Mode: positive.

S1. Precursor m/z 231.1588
79.0543 (rel. int. 6) [C6H7+]
93.0699 (rel. int. 9) [C7H9+]
107.0855 (rel. int. 5) [C8H11+]
121.1012 (rel. int. 7) [C9H13+]
125.0597 (rel. int. 5) [C7H9O2+]
133.1012 (rel. int. 13) [C10H13+ loss of C2H10O4]
134.1045 (rel. int. 7)
135.1167 (rel. int. 100) [C10H15+ loss of C2H8O4]
136.1201 (rel. int. 13)
149.0961 (rel. int. 4) [C10H13O+ loss of C2H10O3]
149.1325 (rel. int. 8) [C11H17+ loss of CH6O4]
167.1068 (rel. int. 5) [C10H15O2+ loss of C2H8O2]
177.1273 (rel. int. 15) [C12H17O+ loss of 3 H2O]
195.1380 (rel. int. 13) [C12H19O2+ loss of 2 H2O]
Assignment: Likely formula C12H22O4 ([M+H]+, ion C12H23O4+). (p = 0.99). Eluted at 2.3 min.

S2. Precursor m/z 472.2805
70.0654 (rel. int. 11) [C4H8N+]
72.0811 (rel. int. 86) [C4H10N+]
84.0808 (rel. int. 11) [C5H10N+]
86.0965 (rel. int. 12) [C5H12N+]
107.0489 (rel. int. 11) [C7H7O+]
137.0596 (rel. int. 21) [C8H9O2+]
205.1336 (rel. int. 17) [C12H17N2O+]
206.1175 (rel. int. 80) [C12H16NO2+]
207.1211 (rel. int. 12)
235.1439 (rel. int. 19) [C13H19N2O2+]
236.1279 (rel. int. 91) [C13H18NO3+]
237.1317 (rel. int. 13)
455.2543 (rel. int. 10) [C26H35N2O5+ loss of NH3]
472.2804 (rel. int. 100) [C26H38N3O5+ precursor]
Assignment: Likely formula C26H37N3O5 ([M+H]+, ion C26H38N3O5+). (p = 0.94). Eluted at 2.4 min.
Structure candidates for C26H37N3O5 [M+H]+, most likely first: COc1cc(CCC(=O)NCCCN(CCCCN)C(=O)CCc2ccc(O)cc2)ccc1O (in silico), p=12%; COc1cc(CCC(=O)N(CCCCN)CCCNC(=O)CCc2ccc(O)cc2)ccc1O (in silico), p=5%; something else, p=83%

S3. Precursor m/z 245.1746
83.0856 (rel. int. 14) [C6H11+]
93.0699 (rel. int. 14) [C7H9+]
95.0855 (rel. int. 12) [C7H11+]
107.0855 (rel. int. 39) [C8H11+]
109.1012 (rel. int. 13) [C8H13+]
121.1011 (rel. int. 27) [C9H13+]
135.1167 (rel. int. 11) [C10H15+]
139.0752 (rel. int. 12)
153.0909 (rel. int. 15)
163.1481 (rel. int. 100) [C12H19+ loss of CH6O4]
164.1516 (rel. int. 16)
191.1428 (rel. int. 23) [C13H19O+ loss of 3 H2O]
209.1535 (rel. int. 69) [C13H21O2+ loss of 2 H2O]
227.1640 (rel. int. 20) [C13H23O3+ loss of H2O]
Assignment: Likely formula C13H24O4 ([M+H]+, ion C13H25O4+). (p = 0.99). Eluted at 2.5 min.

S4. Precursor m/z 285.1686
69.0702 (rel. int. 18) [C5H9+]
73.0650 (rel. int. 19) [C4H9O+]
97.0648 (rel. int. 12) [C6H9O+]
115.0753 (rel. int. 100) [C6H11O2+]
119.0855 (rel. int. 49) [C9H11+]
159.1169 (rel. int. 82) [C12H15+]
160.1202 (rel. int. 13)
161.1325 (rel. int. 12) [C12H17+]
163.1118 (rel. int. 13) [C11H15O+]
189.1271 (rel. int. 9) [C13H17O+ loss of C2H8O4]
203.1431 (rel. int. 98) [C14H19O+ loss of CH6O4]
204.1464 (rel. int. 18)
221.1536 (rel. int. 25) [C14H21O2+ loss of CH2O2 + H2O]
231.1379 (rel. int. 18) [C15H19O2+ loss of 3 H2O]
Assignment: Ion formula C15H25O5+; adduct and structure open. (p = 0.99). Eluted at 2.5 min.

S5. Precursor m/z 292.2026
72.0811 (rel. int. 48) [C4H10N+]
81.0701 (rel. int. 8) [C6H9+]
84.0808 (rel. int. 11) [C5H10N+]
86.0965 (rel. int. 8) [C5H12N+]
93.0701 (rel. int. 5) [C7H9+]
95.0856 (rel. int. 6) [C7H11+]
147.0441 (rel. int. 35) [C9H7O2+]
204.1018 (rel. int. 100) [C12H14NO2+ loss of C4H12N2]
205.1049 (rel. int. 13)
221.1302 (rel. int. 11)
239.1278 (rel. int. 10)
275.1750 (rel. int. 30) [C16H23N2O2+ loss of NH3]
276.1783 (rel. int. 5)
292.2009 (rel. int. 46) [C16H26N3O2+ precursor]
Assignment: Likely formula C16H25N3O2 ([M+H]+, ion C16H26N3O2+). (p = 0.94). Eluted at 2.5 min.
Structure candidates for C16H25N3O2 [M+H]+, most likely first: NCCCCNCCCNC(=O)C=Cc1ccc(O)cc1 (in silico), p=12%; p-Coumaroyl spermidine, NCCCNCCCCNC(=O)C=Cc1ccc(O)cc1, p=5%; NCCCCNCCCNC(=O)C=Cc1cccc(O)c1 (in silico), p=5%; NCCCNCCCCNC(=O)C=Cc1cccc(O)c1, p=5%; something else, p=73%

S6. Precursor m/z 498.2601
70.0654 (rel. int. 21) [C4H8N+]
72.0811 (rel. int. 15) [C4H10N+]
84.0809 (rel. int. 12) [C5H10N+]
86.0965 (rel. int. 19) [C5H12N+]
110.0714 (rel. int. 15) [C5H8N3+]
116.0704 (rel. int. 9) [C5H10NO2+]
145.0282 (rel. int. 23) [C9H5O2+]
156.0766 (rel. int. 8) [C6H10N3O2+]
177.0545 (rel. int. 100) [C10H9O3+]
178.0578 (rel. int. 12)
234.1124 (rel. int. 94) [C13H16NO3+]
235.1156 (rel. int. 11)
322.2126 (rel. int. 33) [C17H28N3O3+]
498.2599 (rel. int. 65) [C27H36N3O6+ precursor]
Assignment: Likely formula C27H35N3O6 ([M+H]+, ion C27H36N3O6+). (p = 0.97). Eluted at 2.6 min.
Structure candidates for C27H35N3O6 [M+H]+, most likely first: COc1cc(C=CC(=O)NCCCN(CCCCN)C(=O)C=Cc2ccc(O)c(OC)c2)ccc1O, p=29%; Di-feruloyl-spermidine, COc1cc(C=CC(=O)NCCCCNCCCNC(=O)C=Cc2ccc(O)c(OC)c2)ccc1O, p=17%; COc1cc(C=CC(=O)NCCCCN(CCCN)C(=O)C=Cc2ccc(O)c(OC)c2)ccc1O, p=5%; something else, p=49%

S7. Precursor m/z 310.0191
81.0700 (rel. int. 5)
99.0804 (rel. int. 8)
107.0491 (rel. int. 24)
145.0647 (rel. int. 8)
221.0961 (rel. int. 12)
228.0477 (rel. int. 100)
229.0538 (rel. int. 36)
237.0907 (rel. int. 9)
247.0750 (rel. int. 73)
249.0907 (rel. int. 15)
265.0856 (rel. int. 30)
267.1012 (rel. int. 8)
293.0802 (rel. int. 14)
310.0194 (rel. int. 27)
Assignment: Unknown. Eluted at 2.7 min.

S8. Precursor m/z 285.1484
105.0698 (rel. int. 5) [C8H9+]
107.0490 (rel. int. 10) [C7H7O+]
121.0648 (rel. int. 9) [C8H9O+]
133.0647 (rel. int. 100) [C9H9O+]
134.0680 (rel. int. 9)
145.0646 (rel. int. 6) [C10H9O+]
147.0804 (rel. int. 28) [C10H11O+]
173.0960 (rel. int. 33) [C12H13O+]
191.1064 (rel. int. 14) [C12H15O2+ loss of C6H6O]
239.1063 (rel. int. 22) [C16H15O2+ loss of C2H6O]
267.1374 (rel. int. 7) [C18H19O2+ loss of H2O]
Assignment: Ion formula C18H21O3+; adduct and structure open. (p = 1.00). Eluted at 2.7 min.

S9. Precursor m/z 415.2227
72.0810 (rel. int. 89) [C4H10N+]
86.0965 (rel. int. 11) [C5H12N+]
107.0490 (rel. int. 24) [C7H7O+]
137.0596 (rel. int. 42) [C8H9O2+]
149.0595 (rel. int. 12) [C9H9O2+]
179.0703 (rel. int. 12) [C10H11O3+]
220.1333 (rel. int. 100) [C13H18NO2+]
221.1370 (rel. int. 12)
237.1596 (rel. int. 73) [C13H21N2O2+]
250.1435 (rel. int. 80) [C14H20NO3+]
251.1471 (rel. int. 13)
267.1700 (rel. int. 61) [C14H23N2O3+]
268.1734 (rel. int. 11)
415.2211 (rel. int. 38) [C23H31N2O5+ precursor]
Assignment: Likely formula C23H30N2O5 ([M+H]+, ion C23H31N2O5+). Class: Phenols. (p = 1.00). Eluted at 2.8 min.
Structure candidates for C23H30N2O5 [M+H]+, most likely first: COc1cc(CCC(=O)NCCCCNC(=O)CCc2ccc(O)cc2)ccc1O (in silico), p=21%; something else, p=79%

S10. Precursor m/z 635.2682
70.0654 (rel. int. 12) [C4H8N+]
72.0813 (rel. int. 8) [C4H10N+]
84.0808 (rel. int. 7) [C5H10N+]
86.0966 (rel. int. 14) [C5H12N+]
120.0806 (rel. int. 7) [C8H10N+]
122.0598 (rel. int. 12) [C7H8NO+]
140.0706 (rel. int. 45) [C7H10NO2+]
148.0756 (rel. int. 46) [C9H10NO+]
180.1017 (rel. int. 8) [C10H14NO2+]
206.1174 (rel. int. 14) [C12H16NO2+]
287.1385 (rel. int. 48) [C16H19N2O3+]
288.1412 (rel. int. 7)
305.1487 (rel. int. 100) [C16H21N2O4+]
306.1533 (rel. int. 15)
Assignment: Likely formula C33H38N4O9 ([M+H]+, ion C33H39N4O9+). (p = 0.90). Eluted at 2.9 min.

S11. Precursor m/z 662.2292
127.0389 (rel. int. 13) [C6H7O3+]
145.0282 (rel. int. 7) [C9H5O2+]
177.0546 (rel. int. 100) [C10H9O3+]
178.0579 (rel. int. 10)
Assignment: Likely formula C28H36O17 ([M+NH4]+, ion C28H40NO17+). (p = 1.00). Eluted at 3.0 min.

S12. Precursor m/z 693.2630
70.0655 (rel. int. 23) [C4H8N+]
72.0810 (rel. int. 17) [C4H10N+]
84.0809 (rel. int. 11) [C5H10N+]
86.0964 (rel. int. 18) [C5H12N+]
89.0598 (rel. int. 25) [C4H9O2+]
145.0285 (rel. int. 22) [C9H5O2+]
177.0546 (rel. int. 100) [C10H9O3+]
178.0581 (rel. int. 10)
309.0750 (rel. int. 37)
311.0891 (rel. int. 21) [C11H20O8P+]
337.0709 (rel. int. 13)
355.0815 (rel. int. 11)
407.1937 (rel. int. 10) [C17H32N2O7P+]
425.1697 (rel. int. 15) [C16H30N2O9P+]
Assignment: Level 4: C29H46N2O15P+. Eluted at 3.0 min.

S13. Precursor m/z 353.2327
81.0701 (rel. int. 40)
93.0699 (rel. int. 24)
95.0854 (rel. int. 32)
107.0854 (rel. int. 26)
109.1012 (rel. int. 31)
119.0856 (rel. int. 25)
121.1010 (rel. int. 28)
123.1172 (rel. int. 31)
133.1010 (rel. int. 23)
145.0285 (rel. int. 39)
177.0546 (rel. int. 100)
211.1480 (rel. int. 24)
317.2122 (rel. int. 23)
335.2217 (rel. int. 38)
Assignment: No annotation. Eluted at 3.1 min.

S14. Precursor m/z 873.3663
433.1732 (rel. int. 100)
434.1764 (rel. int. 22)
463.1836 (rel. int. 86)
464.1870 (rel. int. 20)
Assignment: No annotation. Eluted at 3.2 min.

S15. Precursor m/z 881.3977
145.0283 (rel. int. 13) [C9H5O2+]
177.0546 (rel. int. 100) [C10H9O3+]
178.0579 (rel. int. 8)
248.1279 (rel. int. 5) [C14H18NO3+]
265.1543 (rel. int. 41) [C14H21N2O3+]
266.1576 (rel. int. 5)
441.2017 (rel. int. 18) [C24H29N2O6+]
442.2054 (rel. int. 5)
Assignment: Ion formula C48H57N4O12+; adduct and structure open. (p = 0.97). Eluted at 3.2 min.
Structure candidates for C24H28N2O6 [2M+H]+, most likely first: Diferuloyl putrescine, COc1cc(C=CC(=O)NCCCCNC(=O)C=Cc2ccc(O)c(OC)c2)ccc1O, p=30%; something else, p=70%

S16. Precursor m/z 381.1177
145.0283 (rel. int. 15) [C9H5O2+]
177.0546 (rel. int. 100) [C10H9O3+]
178.0580 (rel. int. 11)
Assignment: Ion formula C18H21O9+; adduct and structure open. (p = 0.96). Eluted at 3.2 min.

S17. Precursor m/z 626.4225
70.0654 (rel. int. 57) [C4H8N+]
72.0810 (rel. int. 12) [C4H10N+]
84.0808 (rel. int. 11) [C5H10N+]
86.0965 (rel. int. 100) [C5H12N+]
115.0864 (rel. int. 62) [C5H11N2O+]
157.1342 (rel. int. 28) [C8H17N2O+]
180.1019 (rel. int. 46) [C10H14NO2+]
185.1284 (rel. int. 33) [C9H17N2O2+]
199.1808 (rel. int. 31) [C11H23N2O+]
216.1348 (rel. int. 38) [C9H18N3O3+]
227.1757 (rel. int. 40) [C12H23N2O2+]
298.2122 (rel. int. 29) [C15H28N3O3+]
303.1705 (rel. int. 25) [C17H23N2O3+]
626.4235 (rel. int. 42) [C30H56N7O7+ precursor]
Assignment: Likely formula C30H55N7O7 ([M+H]+, ion C30H56N7O7+). Class: Carboxylic acids and derivatives. (p = 0.94). Eluted at 3.3 min.

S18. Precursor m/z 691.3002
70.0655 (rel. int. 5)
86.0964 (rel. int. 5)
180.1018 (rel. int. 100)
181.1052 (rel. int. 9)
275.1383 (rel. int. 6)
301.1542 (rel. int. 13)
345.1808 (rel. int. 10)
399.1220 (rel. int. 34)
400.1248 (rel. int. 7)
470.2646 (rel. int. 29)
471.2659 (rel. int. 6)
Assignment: No confident match or formula. Eluted at 3.3 min.

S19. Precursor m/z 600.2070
84.0808 (rel. int. 17)
86.0966 (rel. int. 13)
161.0599 (rel. int. 35) [C10H9O2+]
177.0547 (rel. int. 28) [C10H9O3+]
180.1022 (rel. int. 14) [C10H14NO2+]
203.0702 (rel. int. 27) [C12H11O3+]
247.0591 (rel. int. 15) [C13H11O5+]
259.0966 (rel. int. 33) [C15H15O4+]
301.1062 (rel. int. 100) [C17H17O5+]
302.1102 (rel. int. 22)
311.0910 (rel. int. 16) [C18H15O5+]
329.1006 (rel. int. 24) [C18H17O6+]
503.1698 (rel. int. 21) [C29H27O8+ loss of CH7NO4]
547.1595 (rel. int. 14) [C30H27O10+ loss of 2 H2O + NH3]
Assignment: Likely formula C30H30O12 ([M+NH4]+, ion C30H34NO12+). (p = 0.95). Eluted at 3.4 min.

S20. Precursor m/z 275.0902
119.0492 (rel. int. 7) [C8H7O+]
137.0236 (rel. int. 5) [C7H5O3+]
137.0596 (rel. int. 68) [C8H9O2+]
138.0629 (rel. int. 5)
147.0440 (rel. int. 71) [C9H7O2+]
148.0472 (rel. int. 7)
165.0546 (rel. int. 100) [C9H9O3+]
166.0580 (rel. int. 10)
229.0863 (rel. int. 4) [C14H13O3+ loss of CH2O2]
257.0806 (rel. int. 5) [C15H13O4+ loss of H2O]
275.0901 (rel. int. 12) [C15H15O5+ precursor]
Assignment: Likely formula C15H14O5 ([M+H]+, ion C15H15O5+). (p = 0.98). Eluted at 3.4 min.
Structure candidates for C15H14O5 [M+H]+, most likely first: 1,2-bis(3,4-dihydroxyphenyl)propan-1-one, CC(C(=O)c1ccc(O)c(O)c1)c1ccc(O)c(O)c1, p=18%; something else, p=82%

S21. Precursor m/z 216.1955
55.0547 (rel. int. 21) [C4H7+]
69.0702 (rel. int. 27) [C5H9+]
81.0700 (rel. int. 33) [C6H9+]
83.0857 (rel. int. 54) [C6H11+]
95.0855 (rel. int. 22) [C7H11+]
97.0647 (rel. int. 19) [C6H9O+]
97.1012 (rel. int. 42) [C7H13+]
107.0855 (rel. int. 30) [C8H11+]
111.0805 (rel. int. 17) [C7H11O+]
121.1012 (rel. int. 24) [C9H13+ loss of C3H13NO2]
125.0962 (rel. int. 16)
163.1481 (rel. int. 100) [C12H19+ loss of 2 H2O + NH3]
181.1587 (rel. int. 44) [C12H21O+ loss of H2O + NH3]
198.1851 (rel. int. 20) [C12H24NO+ loss of H2O]
Assignment: Ion formula C12H26NO2+; adduct and structure open. (p = 1.00). Eluted at 3.5 min.

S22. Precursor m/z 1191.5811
53.0391 (rel. int. 9) [C4H5+]
69.0339 (rel. int. 11) [C4H5O+]
81.0336 (rel. int. 21) [C5H5O+]
85.0285 (rel. int. 23) [C4H5O2+]
97.0284 (rel. int. 32) [C5H5O2+]
99.0439 (rel. int. 9) [C5H7O2+]
109.0284 (rel. int. 89) [C6H5O2+]
127.0389 (rel. int. 100) [C6H7O3+]
141.0181 (rel. int. 23) [C6H5O4+]
169.0497 (rel. int. 18) [C8H9O4+]
187.0600 (rel. int. 69) [C8H11O5+]
229.0704 (rel. int. 16) [C10H13O6+]
247.0808 (rel. int. 42) [C10H15O7+]
457.3658 (rel. int. 8) [C30H49O3+]
Assignment: Ion formula C57H91O26+; adduct and structure open. (p = 0.98). Eluted at 3.5 min.

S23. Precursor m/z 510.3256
67.0548 (rel. int. 32) [C5H7+]
81.0700 (rel. int. 45) [C6H9+]
93.0698 (rel. int. 43) [C7H9+]
95.0858 (rel. int. 31) [C7H11+]
99.0807 (rel. int. 33) [C6H11O+]
107.0858 (rel. int. 32) [C8H11+]
120.0655 (rel. int. 71)
151.1115 (rel. int. 41) [C10H15O+]
189.1120 (rel. int. 46) [C9H17O4+]
195.1380 (rel. int. 33) [C12H19O2+]
277.2153 (rel. int. 100) [C18H29O2+]
411.2508 (rel. int. 98)
412.2548 (rel. int. 35)
510.3189 (rel. int. 32)
Assignment: Ion formula C24H48NO10+; adduct and structure open. (p = 0.90). Eluted at 3.5 min.

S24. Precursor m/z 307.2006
83.0857 (rel. int. 5) [C6H11+]
122.0964 (rel. int. 34) [C8H12N+]
126.0913 (rel. int. 7) [C7H12NO+]
164.1071 (rel. int. 11) [C10H14NO+]
182.1175 (rel. int. 100) [C10H16NO2+]
183.1210 (rel. int. 12)
247.1803 (rel. int. 16) [C15H23N2O+ loss of C2H4O2]
307.2005 (rel. int. 10) [C17H27N2O3+ precursor]
Assignment: Ion formula probably C17H27N2O3+. (p = 0.51). Eluted at 3.5 min.

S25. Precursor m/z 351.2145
81.0700 (rel. int. 2) [C6H9+]
93.0698 (rel. int. 2) [C7H9+]
95.0856 (rel. int. 2) [C7H11+]
107.0856 (rel. int. 2) [C8H11+]
119.0856 (rel. int. 1) [C9H11+]
121.1009 (rel. int. 2) [C9H13+]
123.1165 (rel. int. 1) [C9H15+]
147.1166 (rel. int. 1) [C11H15+]
166.0863 (rel. int. 1)
287.2003 (rel. int. 1)
288.2317 (rel. int. 1)
317.2104 (rel. int. 2)
333.2018 (rel. int. 2) [C18H30NaO4+ loss of H2O]
351.2144 (rel. int. 100) [C18H32NaO5+ precursor]
Assignment: Likely formula C18H32O5 ([M+Na]+, ion C18H32NaO5+). This ion alone may not settle the call. (p = 0.92). Eluted at 3.6 min.

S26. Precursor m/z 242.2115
81.0335 (rel. int. 4) [C5H5O+]
81.0700 (rel. int. 14) [C6H9+]
83.0856 (rel. int. 4) [C6H11+]
95.0853 (rel. int. 4) [C7H11+]
123.0443 (rel. int. 5)
123.1167 (rel. int. 57) [C9H15+]
151.1117 (rel. int. 9)
182.1902 (rel. int. 100) [C12H24N+ loss of C2H4O2]
183.1937 (rel. int. 13)
187.1321 (rel. int. 4)
193.1227 (rel. int. 5)
242.2112 (rel. int. 93) [C14H28NO2+ precursor]
Assignment: Likely formula C14H27NO2 ([M+H]+, ion C14H28NO2+). (p = 0.90). Eluted at 3.7 min.

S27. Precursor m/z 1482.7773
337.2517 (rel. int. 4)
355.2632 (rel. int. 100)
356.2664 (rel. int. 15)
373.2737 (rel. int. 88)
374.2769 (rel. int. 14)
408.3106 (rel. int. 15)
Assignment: Not annotated. Eluted at 3.7 min.

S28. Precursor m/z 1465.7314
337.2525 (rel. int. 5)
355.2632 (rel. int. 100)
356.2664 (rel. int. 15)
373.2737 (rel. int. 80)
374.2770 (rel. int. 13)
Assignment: Unassigned. Eluted at 3.7 min.

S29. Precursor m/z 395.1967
70.0654 (rel. int. 5)
131.0490 (rel. int. 10) [C9H7O+]
145.0283 (rel. int. 22) [C9H5O2+]
177.0546 (rel. int. 100) [C10H9O3+]
178.0579 (rel. int. 11)
202.1227 (rel. int. 9) [C13H16NO+]
219.1492 (rel. int. 27) [C13H19N2O+]
220.1525 (rel. int. 4)
377.2300 (rel. int. 5)
Assignment: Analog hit: Diferuloyl putrescine | COc1cc(C=CC(=O)NCCCCNC(=O)C=Cc2ccc(O)c(OC)c2)ccc1O | [M+H]+ | delta -46.0055 | -CH2O2. 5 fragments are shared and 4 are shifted. Likely C23H26N2O4, observed as [M+H]+. The formula is firmer than the structure. Eluted at 3.8 min.

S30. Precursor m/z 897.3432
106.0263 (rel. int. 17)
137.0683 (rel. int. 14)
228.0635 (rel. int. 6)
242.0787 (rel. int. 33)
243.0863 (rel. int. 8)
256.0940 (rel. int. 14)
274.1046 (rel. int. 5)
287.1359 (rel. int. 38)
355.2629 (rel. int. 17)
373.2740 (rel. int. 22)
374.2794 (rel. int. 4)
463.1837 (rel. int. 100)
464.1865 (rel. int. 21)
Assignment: No confident match or formula. Eluted at 3.8 min.

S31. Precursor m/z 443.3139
81.0701 (rel. int. 60) [C6H9+]
95.0855 (rel. int. 96) [C7H11+]
107.0854 (rel. int. 86) [C8H11+]
109.1011 (rel. int. 64) [C8H13+]
119.0855 (rel. int. 57) [C9H11+]
133.1010 (rel. int. 54) [C10H13+]
135.1165 (rel. int. 54) [C10H15+]
140.0683 (rel. int. 59)
142.0263 (rel. int. 100)
145.1010 (rel. int. 61) [C11H13+]
147.1168 (rel. int. 65) [C11H15+]
159.1166 (rel. int. 67) [C12H15+]
173.1322 (rel. int. 77) [C13H17+]
187.1477 (rel. int. 59) [C14H19+]
Assignment: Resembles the [M+H-H2O]+ spectrum of Asiatic Acid (CC1CCC2(C(=O)O)CCC3(C)C(=CCC4C5(C)CC(O)C(O)C(C)(CO)C5CCC43C)C2C1C, m/z 471.3469); the precursor differs by -C2H4. 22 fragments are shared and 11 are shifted. Ion formula C28H43O4+. The formula is firmer than the structure. Eluted at 3.9 min.

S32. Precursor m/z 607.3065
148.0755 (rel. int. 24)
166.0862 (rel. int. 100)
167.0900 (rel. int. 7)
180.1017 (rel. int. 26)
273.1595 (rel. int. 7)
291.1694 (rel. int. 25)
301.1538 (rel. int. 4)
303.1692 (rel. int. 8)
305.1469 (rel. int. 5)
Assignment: Unassigned. Eluted at 3.9 min.

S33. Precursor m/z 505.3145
107.0855 (rel. int. 46) [C8H11+]
119.0855 (rel. int. 56) [C9H11+]
145.1013 (rel. int. 45) [C11H13+]
147.1167 (rel. int. 51) [C11H15+]
149.1324 (rel. int. 45) [C11H17+]
159.1168 (rel. int. 55) [C12H15+]
161.1324 (rel. int. 56) [C12H17+]
173.1324 (rel. int. 100) [C13H17+]
175.1479 (rel. int. 55) [C13H19+]
187.1481 (rel. int. 51) [C14H19+]
191.1429 (rel. int. 95) [C13H19O+]
209.1531 (rel. int. 50) [C13H21O2+]
355.2635 (rel. int. 70) [C24H35O2+]
425.3045 (rel. int. 53) [C28H41O3+ loss of CH4O4]
Assignment: Likely formula C29H44O7 ([M+H]+, ion C29H45O7+). (p = 0.95). Eluted at 4.0 min.

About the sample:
Species: Mus musculus
Acquired on: Q Exactive
Preparation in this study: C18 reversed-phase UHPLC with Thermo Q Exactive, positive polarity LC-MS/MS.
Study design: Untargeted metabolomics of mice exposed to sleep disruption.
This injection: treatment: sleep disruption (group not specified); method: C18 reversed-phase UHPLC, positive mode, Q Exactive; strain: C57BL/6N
Project: ONR MouseStudy
